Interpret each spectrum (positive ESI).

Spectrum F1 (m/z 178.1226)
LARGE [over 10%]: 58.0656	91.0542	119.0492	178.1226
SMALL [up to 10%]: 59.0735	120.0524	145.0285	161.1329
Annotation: Composition C11H16NO+; not identified further. tR 4.0 min.
Peak formulas, by exact mass: 178.1226 C11H16NO+ precursor; 119.0492 C8H7O+ (C3H9N lost); 91.0542 C7H7+ (C4H9NO lost); 58.0656 C3H8N+
Ranked candidates for C11H16NO [M]+: (3-formylphenyl)methyl-trimethylazanium, C[N+](C)(C)Cc1cccc(C=O)c1: 0.34; (2-formylphenyl)methyl-trimethylazanium, C[N+](C)(C)Cc1ccccc1C=O: 0.27; trimethyl(phenacyl)azanium, C[N+](C)(C)CC(=O)c1ccccc1: 0.16; (4-formylphenyl)methyl-trimethylazanium, C[N+](C)(C)Cc1ccc(C=O)cc1: 0.04; not listed: 0.19

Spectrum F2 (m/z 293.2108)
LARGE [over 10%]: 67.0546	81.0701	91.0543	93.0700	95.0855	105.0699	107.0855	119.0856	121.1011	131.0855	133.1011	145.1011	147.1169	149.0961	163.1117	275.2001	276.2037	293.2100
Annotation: Composition C18H29O3+; not identified further. Class: Fatty Acyls. tR 4.1 min.
Peak formulas, by exact mass: 293.2100 C18H29O3+ precursor; 275.2001 C18H27O2+ (H2O lost); 163.1117 C11H15O+; 149.0961 C10H13O+; 147.1169 C11H15+; 145.1011 C11H13+; 131.0855 C10H11+; 119.0856 C9H11+; 107.0855 C8H11+; 105.0699 C8H9+; 95.0855 C7H11+; 93.0700 C7H9+; 91.0543 C7H7+; 81.0701 C6H9+; 67.0546 C5H7+

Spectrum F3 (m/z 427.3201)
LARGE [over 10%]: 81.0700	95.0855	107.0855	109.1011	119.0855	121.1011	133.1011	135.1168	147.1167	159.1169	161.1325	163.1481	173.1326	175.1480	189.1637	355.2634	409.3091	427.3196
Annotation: Composition C28H43O3+; not identified further. tR 4.3 min.
Peak formulas, by exact mass: 427.3196 C28H43O3+ precursor; 409.3091 C28H41O2+ (H2O lost); 355.2634 C24H35O2+ (C4H8O lost); 189.1637 C14H21+; 175.1480 C13H19+; 173.1326 C13H17+; 163.1481 C12H19+; 161.1325 C12H17+; 159.1169 C12H15+; 147.1167 C11H15+; 135.1168 C10H15+; 119.0855 C9H11+; 109.1011 C8H13+; 107.0855 C8H11+; 95.0855 C7H11+; 81.0700 C6H9+

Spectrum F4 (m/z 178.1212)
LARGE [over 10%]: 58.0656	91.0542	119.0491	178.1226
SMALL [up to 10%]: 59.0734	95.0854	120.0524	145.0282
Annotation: Composition C11H16NO+; not identified further. Class: Benzene and substituted derivatives. tR 4.2 min.
Peak formulas, by exact mass: 178.1226 C11H16NO+ precursor; 119.0491 C8H7O+ (C3H9N lost); 91.0542 C7H7+ (C4H9NO lost); 58.0656 C3H8N+
Ranked candidates for C11H16NO [M]+: (3-formylphenyl)methyl-trimethylazanium, C[N+](C)(C)Cc1cccc(C=O)c1: 0.34; (2-formylphenyl)methyl-trimethylazanium, C[N+](C)(C)Cc1ccccc1C=O: 0.27; trimethyl(phenacyl)azanium, C[N+](C)(C)CC(=O)c1ccccc1: 0.16; (4-formylphenyl)methyl-trimethylazanium, C[N+](C)(C)Cc1ccc(C=O)cc1: 0.04; not listed: 0.19

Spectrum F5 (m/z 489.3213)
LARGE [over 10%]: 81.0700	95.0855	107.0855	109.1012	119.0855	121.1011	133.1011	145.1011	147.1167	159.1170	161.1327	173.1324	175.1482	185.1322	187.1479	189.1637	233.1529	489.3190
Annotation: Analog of ilexgeninA (CC1CCC2(C(=O)O)CCC3(C)C(=CCC4C5(C)CCC(O)C(C)(C(=O)O)C5CCC43C)C2C1(C)O); mass difference -14.0157, -CH2. So [M+H]+ of C29H44O6. The formula is firmer than the structure. tR 4.4 min.
Peak formulas, by exact mass: 489.3190 C29H45O6+ precursor; 233.1529 C15H21O2+; 189.1637 C14H21+; 187.1479 C14H19+; 185.1322 C14H17+; 175.1482 C13H19+; 173.1324 C13H17+; 161.1327 C12H17+; 159.1170 C12H15+; 147.1167 C11H15+; 145.1011 C11H13+; 119.0855 C9H11+; 109.1012 C8H13+; 107.0855 C8H11+; 95.0855 C7H11+; 81.0700 C6H9+

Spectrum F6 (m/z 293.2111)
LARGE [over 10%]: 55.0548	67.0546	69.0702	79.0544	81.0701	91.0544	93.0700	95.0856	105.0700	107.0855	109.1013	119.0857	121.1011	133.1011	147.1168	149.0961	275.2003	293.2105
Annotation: Composition C18H29O3+; not identified further. tR 4.5 min.
Peak formulas, by exact mass: 293.2105 C18H29O3+ precursor; 275.2003 C18H27O2+ (H2O lost); 149.0961 C10H13O+; 147.1168 C11H15+; 119.0857 C9H11+; 109.1013 C8H13+; 107.0855 C8H11+; 105.0700 C8H9+; 95.0856 C7H11+; 93.0700 C7H9+; 91.0544 C7H7+; 81.0701 C6H9+; 79.0544 C6H7+; 69.0702 C5H9+; 67.0546 C5H7+; 55.0548 C4H7+

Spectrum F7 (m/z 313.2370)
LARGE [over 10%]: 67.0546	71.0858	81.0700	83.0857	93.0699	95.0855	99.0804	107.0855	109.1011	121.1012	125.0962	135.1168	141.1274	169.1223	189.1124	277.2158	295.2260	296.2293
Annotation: Level 3: related to FA 18:2;O, with +O (+15.9949 Da). Formula C18H32O4, [M+H]+. The scaffold is a hypothesis. tR 4.1 min.
Peak formulas, by exact mass: 295.2260 C18H31O3+ (H2O lost); 277.2158 C18H29O2+ (2 H2O lost); 169.1223 C10H17O2+; 135.1168 C10H15+; 125.0962 C8H13O+; 109.1011 C8H13+; 107.0855 C8H11+; 99.0804 C6H11O+; 95.0855 C7H11+; 93.0699 C7H9+; 83.0857 C6H11+; 81.0700 C6H9+; 71.0858 C5H11+; 67.0546 C5H7+

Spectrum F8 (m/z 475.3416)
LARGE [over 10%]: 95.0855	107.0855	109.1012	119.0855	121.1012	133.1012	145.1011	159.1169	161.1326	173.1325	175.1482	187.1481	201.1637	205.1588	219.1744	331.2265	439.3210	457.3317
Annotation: Composition C29H47O5+; not identified further. tR 4.1 min.
Peak formulas, by exact mass: 457.3317 C29H45O4+ (H2O lost); 439.3210 C29H43O3+ (2 H2O lost); 331.2265 C21H31O3+; 219.1744 C15H23O+; 205.1588 C14H21O+; 201.1637 C15H21+; 187.1481 C14H19+; 175.1482 C13H19+; 173.1325 C13H17+; 161.1326 C12H17+; 159.1169 C12H15+; 145.1011 C11H13+; 119.0855 C9H11+; 109.1012 C8H13+; 107.0855 C8H11+; 95.0855 C7H11+

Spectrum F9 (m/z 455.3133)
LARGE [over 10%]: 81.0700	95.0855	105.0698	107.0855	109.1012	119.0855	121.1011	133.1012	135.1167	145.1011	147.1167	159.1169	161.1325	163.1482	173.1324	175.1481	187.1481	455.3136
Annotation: Composition C29H43O4+; not identified further. tR 4.4 min.
Peak formulas, by exact mass: 455.3136 C29H43O4+ precursor; 187.1481 C14H19+; 175.1481 C13H19+; 173.1324 C13H17+; 163.1482 C12H19+; 161.1325 C12H17+; 159.1169 C12H15+; 147.1167 C11H15+; 145.1011 C11H13+; 135.1167 C10H15+; 119.0855 C9H11+; 109.1012 C8H13+; 107.0855 C8H11+; 105.0698 C8H9+; 95.0855 C7H11+; 81.0700 C6H9+

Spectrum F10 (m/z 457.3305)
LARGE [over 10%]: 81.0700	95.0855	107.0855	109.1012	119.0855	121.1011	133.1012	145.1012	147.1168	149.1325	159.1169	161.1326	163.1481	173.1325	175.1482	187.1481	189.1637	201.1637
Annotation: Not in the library, but it fragments like Platanic acid (CC(=O)C1CCC2(C(=O)O)CCC3(C)C(CCC4C5(C)CCC(O)C(C)(C)C5CCC43C)C12) offset by -2.0157 = -H2. Ion C29H45O4+, neutral C29H44O4. Likely change: two fewer hydrogens (one more ring or double bond). The link is tentative. tR 4.3 min.
Peak formulas, by exact mass: 201.1637 C15H21+; 189.1637 C14H21+; 187.1481 C14H19+; 175.1482 C13H19+; 173.1325 C13H17+; 163.1481 C12H19+; 161.1326 C12H17+; 159.1169 C12H15+; 149.1325 C11H17+; 147.1168 C11H15+; 145.1012 C11H13+; 119.0855 C9H11+; 109.1012 C8H13+; 107.0855 C8H11+; 95.0855 C7H11+; 81.0700 C6H9+

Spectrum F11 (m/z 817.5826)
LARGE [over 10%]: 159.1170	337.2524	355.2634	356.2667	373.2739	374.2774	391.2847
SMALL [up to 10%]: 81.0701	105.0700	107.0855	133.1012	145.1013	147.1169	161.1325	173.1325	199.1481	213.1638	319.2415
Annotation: Composition C48H81O10+; not identified further. Class: Steroids and steroid derivatives. tR 4.0 min.
Peak formulas, by exact mass: 391.2847 C24H39O4+; 373.2739 C24H37O3+; 355.2634 C24H35O2+; 337.2524 C24H33O+; 319.2415 C24H31+; 213.1638 C16H21+; 199.1481 C15H19+; 173.1325 C13H17+; 161.1325 C12H17+; 159.1170 C12H15+; 147.1169 C11H15+; 145.1013 C11H13+; 107.0855 C8H11+; 105.0700 C8H9+; 81.0701 C6H9+
Ranked candidates for C24H40O5 [2M+H]+: Muricholic acid, CC(CCC(=O)O)C1CCC2C3C(O)C(O)C4CC(O)CCC4(C)C3CCC12C: 0.30; not listed: 0.70

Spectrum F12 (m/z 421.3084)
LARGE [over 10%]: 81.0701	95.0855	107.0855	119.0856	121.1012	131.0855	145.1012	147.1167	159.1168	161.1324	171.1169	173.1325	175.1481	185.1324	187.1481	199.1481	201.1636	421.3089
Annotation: Composition C29H41O2+; not identified further. tR 4.3 min.
Peak formulas, by exact mass: 421.3089 C29H41O2+ precursor; 201.1636 C15H21+; 199.1481 C15H19+; 187.1481 C14H19+; 185.1324 C14H17+; 175.1481 C13H19+; 173.1325 C13H17+; 171.1169 C13H15+; 161.1324 C12H17+; 159.1168 C12H15+; 147.1167 C11H15+; 145.1012 C11H13+; 131.0855 C10H11+; 119.0856 C9H11+; 107.0855 C8H11+; 95.0855 C7H11+; 81.0701 C6H9+

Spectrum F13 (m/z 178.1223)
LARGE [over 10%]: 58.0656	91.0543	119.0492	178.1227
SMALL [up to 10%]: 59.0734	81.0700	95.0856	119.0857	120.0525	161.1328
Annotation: Composition C11H16NO+; not identified further. Class: Benzene and substituted derivatives. tR 4.5 min.
Peak formulas, by exact mass: 178.1227 C11H16NO+ precursor; 119.0492 C8H7O+ (C3H9N lost); 91.0543 C7H7+ (C4H9NO lost); 58.0656 C3H8N+
Ranked candidates for C11H16NO [M]+: (3-formylphenyl)methyl-trimethylazanium, C[N+](C)(C)Cc1cccc(C=O)c1: 0.34; (2-formylphenyl)methyl-trimethylazanium, C[N+](C)(C)Cc1ccccc1C=O: 0.27; trimethyl(phenacyl)azanium, C[N+](C)(C)CC(=O)c1ccccc1: 0.16; (4-formylphenyl)methyl-trimethylazanium, C[N+](C)(C)Cc1ccc(C=O)cc1: 0.04; not listed: 0.19

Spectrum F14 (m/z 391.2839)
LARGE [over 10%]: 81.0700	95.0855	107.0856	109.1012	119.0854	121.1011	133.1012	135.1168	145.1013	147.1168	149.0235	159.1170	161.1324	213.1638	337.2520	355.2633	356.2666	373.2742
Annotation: Composition C24H39O4+; not identified further. tR 4.3 min.
Peak formulas, by exact mass: 373.2742 C24H37O3+ (H2O lost); 355.2633 C24H35O2+ (2 H2O lost); 337.2520 C24H33O+ (3 H2O lost); 213.1638 C16H21+; 161.1324 C12H17+; 159.1170 C12H15+; 149.0235 C8H5O3+; 147.1168 C11H15+; 145.1013 C11H13+; 135.1168 C10H15+; 119.0854 C9H11+; 109.1012 C8H13+; 107.0856 C8H11+; 95.0855 C7H11+; 81.0700 C6H9+
Ranked candidates for C24H38O4 [M+H]+: CC(CCC(=O)O)C1CCC2C3CC(=O)C4CC(O)CCC4(C)C3CCC12C: 0.11; 3beta-Hydroxy-11-oxo-5beta-cholan-24-oic Acid, CC(CCC(=O)O)C1CCC2C3CCC4CC(O)CCC4(C)C3C(=O)CC12C: 0.06; 3beta,7beta-Dihydroxychol-5-en-24-oic Acid, CC(CCC(=O)O)C1CCC2C3C(O)C=C4CC(O)CCC4(C)C3CCC12C: 0.06; 3alpha,12beta-Dihydroxy-5beta-chol-9(11)-en-24-oic Acid, CC(CCC(=O)O)C1CCC2C3CCC4CC(O)CCC4(C)C3=CC(O)C12C: 0.05; CC(CCC(=O)O)C1CCC2C3C4OC4C4CC(O)CCC4(C)C3CCC12C: 0.03; not listed: 0.69

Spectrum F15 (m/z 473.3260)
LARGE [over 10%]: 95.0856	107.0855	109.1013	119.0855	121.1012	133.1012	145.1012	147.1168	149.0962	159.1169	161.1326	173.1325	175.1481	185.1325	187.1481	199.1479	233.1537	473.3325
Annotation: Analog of Platanic acid (CC(=O)C1CCC2(C(=O)O)CCC3(C)C(CCC4C5(C)CCC(O)C(C)(C)C5CCC43C)C12); mass difference +13.9793, +O -H2. Ion C29H45O5+, neutral C29H44O5. Reads as CH2 oxidized to a carbonyl. Treat the relationship as a lead only. tR 4.5 min.
Peak formulas, by exact mass: 233.1537 C15H21O2+; 187.1481 C14H19+; 185.1325 C14H17+; 175.1481 C13H19+; 173.1325 C13H17+; 161.1326 C12H17+; 159.1169 C12H15+; 149.0962 C10H13O+; 147.1168 C11H15+; 145.1012 C11H13+; 119.0855 C9H11+; 109.1013 C8H13+; 107.0855 C8H11+; 95.0856 C7H11+

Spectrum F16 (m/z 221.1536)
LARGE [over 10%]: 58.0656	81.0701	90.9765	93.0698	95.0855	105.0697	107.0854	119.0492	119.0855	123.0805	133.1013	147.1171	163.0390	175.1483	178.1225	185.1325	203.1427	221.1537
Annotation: Composition C14H21O2+; not identified further. tR 4.2 min.
Peak formulas, by exact mass: 221.1537 C14H21O2+ precursor; 203.1427 C14H19O+ (H2O lost); 185.1325 C14H17+ (2 H2O lost); 175.1483 C13H19+ (CH2O2 lost); 147.1171 C11H15+ (C3H6O2 lost); 123.0805 C8H11O+ (C6H10O lost); 119.0855 C9H11+; 119.0492 C8H7O+; 107.0854 C8H11+; 105.0697 C8H9+; 95.0855 C7H11+; 93.0698 C7H9+; 81.0701 C6H9+

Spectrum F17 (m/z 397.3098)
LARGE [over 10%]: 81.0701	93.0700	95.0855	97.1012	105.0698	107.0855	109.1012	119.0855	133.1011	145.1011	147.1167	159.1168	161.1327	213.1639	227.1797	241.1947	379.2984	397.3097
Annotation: Composition C27H41O2+; not identified further. Class: Steroids and steroid derivatives. tR 4.4 min.
Peak formulas, by exact mass: 397.3097 C27H41O2+ precursor; 379.2984 C27H39O+ (H2O lost); 241.1947 C18H25+; 227.1797 C17H23+; 213.1639 C16H21+; 161.1327 C12H17+; 159.1168 C12H15+; 147.1167 C11H15+; 145.1011 C11H13+; 119.0855 C9H11+; 109.1012 C8H13+; 107.0855 C8H11+; 105.0698 C8H9+; 97.1012 C7H13+; 95.0855 C7H11+; 93.0700 C7H9+; 81.0701 C6H9+

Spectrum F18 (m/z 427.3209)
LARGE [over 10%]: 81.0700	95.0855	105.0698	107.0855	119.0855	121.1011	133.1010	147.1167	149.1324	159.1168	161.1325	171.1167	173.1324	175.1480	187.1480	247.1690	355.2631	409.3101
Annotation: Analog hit: 9-acetyl-17-hydroxy-10,14-dimethyl-20-oxahexacyclo[11.9.0.0<2,10>.0<4,9>.0<14, 19>.0<19,21>]docosane | CC(=O)C12CCCCC1CC1C3CC4OC45CC(O)CCC5(C)C3CCC12C | [M+H-H2O]+ | delta +58.0419 | +C3H6O. That gives C28H43O3+. The link is tentative. tR 4.1 min.
Peak formulas, by exact mass: 409.3101 C28H41O2+ (H2O lost); 247.1690 C16H23O2+; 187.1480 C14H19+; 175.1480 C13H19+; 173.1324 C13H17+; 171.1167 C13H15+; 161.1325 C12H17+; 159.1168 C12H15+; 149.1324 C11H17+; 147.1167 C11H15+; 119.0855 C9H11+; 107.0855 C8H11+; 105.0698 C8H9+; 95.0855 C7H11+; 81.0700 C6H9+

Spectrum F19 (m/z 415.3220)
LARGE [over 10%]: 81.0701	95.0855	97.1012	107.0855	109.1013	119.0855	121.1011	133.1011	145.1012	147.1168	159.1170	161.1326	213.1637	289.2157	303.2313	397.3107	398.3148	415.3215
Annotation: Composition C27H43O3+; not identified further. tR 4.1 min.
Peak formulas, by exact mass: 415.3215 C27H43O3+ precursor; 397.3107 C27H41O2+ (H2O lost); 303.2313 C20H31O2+; 289.2157 C19H29O2+; 213.1637 C16H21+; 161.1326 C12H17+; 159.1170 C12H15+; 147.1168 C11H15+; 145.1012 C11H13+; 119.0855 C9H11+; 109.1013 C8H13+; 107.0855 C8H11+; 97.1012 C7H13+; 95.0855 C7H11+; 81.0701 C6H9+

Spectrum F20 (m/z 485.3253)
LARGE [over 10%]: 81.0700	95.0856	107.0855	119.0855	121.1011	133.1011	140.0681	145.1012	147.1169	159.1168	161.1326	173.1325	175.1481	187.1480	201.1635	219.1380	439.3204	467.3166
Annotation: Level 3: related to the [M+H-H2O]+ ion of Asiatic Acid, CC1CCC2(C(=O)O)CCC3(C)C(=CCC4C5(C)CC(O)C(O)C(C)(CO)C5CCC43C)C2C1C, with +O -H2 (+13.9793 Da). Ion formula C30H45O5+. Suggests CH2 oxidized to a carbonyl. Treat the relationship as a lead only. tR 4.4 min.
Peak formulas, by exact mass: 467.3166 C30H43O4+ (H2O lost); 439.3204 C29H43O3+ (CH2O2 lost); 219.1380 C14H19O2+; 201.1635 C15H21+; 187.1480 C14H19+; 175.1481 C13H19+; 173.1325 C13H17+; 161.1326 C12H17+; 159.1168 C12H15+; 147.1169 C11H15+; 145.1012 C11H13+; 119.0855 C9H11+; 107.0855 C8H11+; 95.0856 C7H11+; 81.0700 C6H9+

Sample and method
Organism: Mus musculus
Acquired on: Q Exactive
Study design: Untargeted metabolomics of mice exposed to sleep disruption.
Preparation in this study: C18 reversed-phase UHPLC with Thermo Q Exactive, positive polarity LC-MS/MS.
Strain: C57BL/6N
Treatment: sleep disruption (group not specified)
Method: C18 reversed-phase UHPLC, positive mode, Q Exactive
Dataset: ONR MouseStudy
